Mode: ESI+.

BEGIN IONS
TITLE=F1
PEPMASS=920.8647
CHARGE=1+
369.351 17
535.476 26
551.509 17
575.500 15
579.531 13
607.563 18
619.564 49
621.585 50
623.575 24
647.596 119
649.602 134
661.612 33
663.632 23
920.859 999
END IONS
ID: Ion formula C58H114NO6+; adduct and structure open. Class: Glycerolipids. tR 670 s.
Peak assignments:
  920.859 precursor
  661.612 C43H81O4+
  647.596 C42H79O4+
  619.564 C40H75O4+
  607.563 C39H75O4+
  579.531 C37H71O4+
  369.351 C27H45+

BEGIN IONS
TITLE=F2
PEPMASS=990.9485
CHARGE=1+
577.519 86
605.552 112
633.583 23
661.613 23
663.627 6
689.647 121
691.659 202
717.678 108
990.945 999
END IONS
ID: Lipid: TG 60:1 (C63H120O6, [M+NH4]+). tR 707 s.
Peak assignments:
  990.945 precursor
  717.678 C47H89O4+
  691.659 C45H87O4+
  689.647 C45H85O4+
  661.613 C43H81O4+
  633.583 C41H77O4+
  605.552 C39H73O4+
  577.519 C37H69O4+

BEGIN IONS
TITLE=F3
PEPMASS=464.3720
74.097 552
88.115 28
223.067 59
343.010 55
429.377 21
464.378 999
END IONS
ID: No annotation. tR 674 s.

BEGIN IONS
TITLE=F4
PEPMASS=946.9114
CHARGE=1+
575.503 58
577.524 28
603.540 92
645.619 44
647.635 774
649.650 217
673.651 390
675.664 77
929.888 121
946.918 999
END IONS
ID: Best ion formula, uncertain: C61H120NO5+. tR 703 s.
Peak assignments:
  946.918 precursor
  929.888 C61H117O5+
  675.664 C45H87O3+
  673.651 C45H85O3+
  649.650 C43H85O3+
  647.635 C43H83O3+
  645.619 C43H81O3+

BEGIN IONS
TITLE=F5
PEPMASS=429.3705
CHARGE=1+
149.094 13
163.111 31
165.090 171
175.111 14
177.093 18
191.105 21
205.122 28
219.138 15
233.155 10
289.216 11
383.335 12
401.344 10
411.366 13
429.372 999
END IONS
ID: Ion formula C29H49O2+; adduct and structure open. Class: Prenol lipids. tR 714 s.
Peak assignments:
  429.372 precursor
  289.216 C19H29O2+
  219.138 C14H19O2+
  205.122 C13H17O2+
  191.105 C12H15O2+
  175.111 C12H15O+
  165.090 C10H13O2+
  163.111 C11H15O+
Possible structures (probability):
  Cc1c(C)c2c(c(C)c1O)C=CC(C)(CCCC(C)CCCC(C)CCCC(C)C)O2 as [M+H]+: 12%
  Tocopherylquinone, CC1=C(C)C(=O)C(CCC(C)(O)CCCC(C)CCCC(C)CCCC(C)C)=C(C)C1=O as [M+H-H2O]+: 9%
  Cc1c(C)c2c(c(C)c1O)CCC(C)(CCCC(C)CCCC(C)CCCC(C)(C)O)O2 as [M+H-H2O]+: 4%
  13-hydroxy-alpha-tocopherol, Cc1c(C)c2c(c(C)c1O)CCC(C)(CCCC(C)CCCC(C)CCCC(C)CO)O2 as [M+H-H2O]+: 3%
  none of these: 72%

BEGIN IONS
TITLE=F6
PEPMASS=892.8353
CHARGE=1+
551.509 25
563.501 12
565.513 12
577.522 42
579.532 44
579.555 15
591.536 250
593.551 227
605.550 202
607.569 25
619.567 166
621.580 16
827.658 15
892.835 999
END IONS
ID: Lipid: TG 53:1 (C56H106O6, [M+NH4]+). Sum composition; the individual chains are not resolved. tR 655 s.
Peak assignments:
  892.835 precursor
  621.580 C40H77O4+
  619.567 C40H75O4+
  605.550 C39H73O4+
  593.551 C38H73O4+
  591.536 C38H71O4+
  579.532 C37H71O4+
  563.501 C36H67O4+

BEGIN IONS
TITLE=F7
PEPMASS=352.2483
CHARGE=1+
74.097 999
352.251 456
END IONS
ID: Ion formula C20H34NO4+; adduct and structure open. tR 685 s.
Peak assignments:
  352.251 precursor
  74.097 C4H12N+

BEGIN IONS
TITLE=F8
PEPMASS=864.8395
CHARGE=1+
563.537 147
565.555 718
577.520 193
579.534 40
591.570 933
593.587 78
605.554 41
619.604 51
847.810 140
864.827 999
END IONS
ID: Best ion formula, uncertain: C55H110NO5+. tR 670 s.
Peak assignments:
  864.827 precursor
  847.810 C55H107O5+
  619.604 C41H79O3+
  593.587 C39H77O3+
  591.570 C39H75O3+
  579.534 C37H71O4+
  565.555 C37H73O3+
  563.537 C37H71O3+

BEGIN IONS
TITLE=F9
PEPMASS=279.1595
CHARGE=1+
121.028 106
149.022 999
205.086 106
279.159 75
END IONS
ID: Ion C16H23O4+, likely [M+H]+ of C16H22O4; structure open. Class: Benzene and substituted derivatives. tR 674 s.
Peak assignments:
  279.159 precursor
  205.086 C12H13O3+
  149.022 C8H5O3+
  121.028 C7H5O2+
Possible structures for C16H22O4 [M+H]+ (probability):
  Octyl hydrogen phthalate, CCCCCCCCOC(=O)c1ccccc1C(=O)O: 44%
  Dibutyl phthalate, CCCCOC(=O)c1ccccc1C(=O)OCCCC: 13%
  Diisobutyl phthalate, CC(C)COC(=O)c1ccccc1C(=O)OCC(C)C: 5%
  none of these: 38%

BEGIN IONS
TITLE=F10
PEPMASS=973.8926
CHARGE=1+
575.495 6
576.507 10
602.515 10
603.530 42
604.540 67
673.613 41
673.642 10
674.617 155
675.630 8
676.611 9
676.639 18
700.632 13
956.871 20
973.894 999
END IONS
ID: Ion formula C61H117N2O6+; adduct and structure open. This ion alone may not settle the call. tR 666 s.
Peak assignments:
  973.894 precursor
  675.630 C44H83O4+
  673.642 C40H85N2O5+
  673.613 C44H81O4+
  602.515 C38H68NO4+

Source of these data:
Run details: method: reversed-phase LC-MS QTOF positive mode; run type: pooled QC
Study: Metabolomics Workbench ST000744 - GNPS - Metabolomics of intensive weight management clinic (IWMC) weight loss
Tags: Metabolomics Workbench, ST000744, MS analysis
